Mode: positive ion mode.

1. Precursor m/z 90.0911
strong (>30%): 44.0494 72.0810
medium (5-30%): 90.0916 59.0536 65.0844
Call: Likely formula C4H11NO ([M+H]+, ion C4H12NO+). Class: Organonitrogen compounds. (p = 0.99). tR 11 s. CE 50.
Annotated peaks: m/z 44.0494 C2H6N+ | m/z 72.0810 C4H10N+ | m/z 90.0916 C4H12NO+ (precursor)
Candidates for C4H11NO [M+H]+, with the chance of each: Dimethylethanolamine, CN(C)CCO (0.38) | 2-(ethylamino)ethanol, CCNCCO (0.12) | 3-(methylamino)propan-1-ol, CNCCCO (0.04) | other (0.46)

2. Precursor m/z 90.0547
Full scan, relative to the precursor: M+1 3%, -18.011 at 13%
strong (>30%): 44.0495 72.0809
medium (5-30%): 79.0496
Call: Composition C3H8NO2+; not identified further. (p = 0.98). tR 22 s. CE 50.
Annotated peaks: m/z 44.0495 C2H6N+

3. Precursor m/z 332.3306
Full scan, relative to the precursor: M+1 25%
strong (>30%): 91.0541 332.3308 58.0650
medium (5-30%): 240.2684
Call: Benzyl-dimethyl-tetradecylammonium, CCCCCCCCCCCCCC[N+](C)(C)Cc1ccccc1 or a close isomer (C23H42N, [M]+). Class: Benzene and substituted derivatives. (p = 0.97). tR 16 s. CE 50.
Annotated peaks: m/z 58.0650 C3H8N+ | m/z 91.0541 C7H7+ | m/z 240.2684 C16H34N+ | m/z 332.3308 C23H42N+ (precursor)
Candidates for C23H42N [M]+, with the chance of each: Benzyl-dimethyl-tetradecylammonium, CCCCCCCCCCCCCC[N+](C)(C)Cc1ccccc1 (0.97) | other (0.03)

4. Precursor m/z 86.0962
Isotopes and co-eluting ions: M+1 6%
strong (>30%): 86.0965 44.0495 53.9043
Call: Composition C5H12N+; not identified further. Possibly formed in the source. (p = 0.95). tR 15 s. CE 50.
Annotated peaks: m/z 44.0495 C2H6N+ | m/z 86.0965 C5H12N+ (precursor)

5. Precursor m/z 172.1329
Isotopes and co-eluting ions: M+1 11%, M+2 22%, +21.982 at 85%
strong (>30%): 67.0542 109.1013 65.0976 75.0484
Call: Composition C9H18NO2+; not identified further. (p = 0.99). tR 13 s. CE 50.
Annotated peaks: m/z 67.0542 C5H7+ | m/z 109.1013 C8H13+

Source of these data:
Mass spectrometer: Thermo Orbitrap Exploris 240
Sample metadata: run type: blank
Dataset: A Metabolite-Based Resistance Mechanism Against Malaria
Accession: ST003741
